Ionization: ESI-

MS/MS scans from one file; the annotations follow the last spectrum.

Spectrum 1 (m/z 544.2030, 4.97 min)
strong (>30%): 113.0241 [C5H5O3-] 160.0402 [C9H6NO2-] 162.0558 [C9H8NO2-] 191.0555 [C7H11O6-] 218.0820 [C12H12NO3-]
medium (5-30%): 71.0138 [C3H3O2-] 85.0292 [C4H5O2-] 148.0400 [C8H6NO2-] 216.0005 544.2027 [C24H34NO13- precursor]
Spectrum 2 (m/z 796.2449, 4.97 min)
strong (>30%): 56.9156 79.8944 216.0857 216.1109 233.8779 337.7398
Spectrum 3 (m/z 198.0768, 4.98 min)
strong (>30%): 124.0765 [C7H10NO-] 136.0765 [C8H10NO-] 180.0664 [C9H10NO3-]
medium (5-30%): 84.0454 [C4H6NO-] 99.9253 117.9283 154.0865 [C8H12NO2-] 168.0661 [C8H10NO3-] 198.0769 [C9H12NO4- precursor]
weak (<5%): 115.9203

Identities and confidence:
1 (544.2030): Formula only (level 4): ion C24H34NO13-; adduct uncertain.
2 (796.2449): Unassigned.
3 (198.0768): Likely formula C9H13NO4 ([M-H]-, ion C9H12NO4-). Estimated probability 0.98.
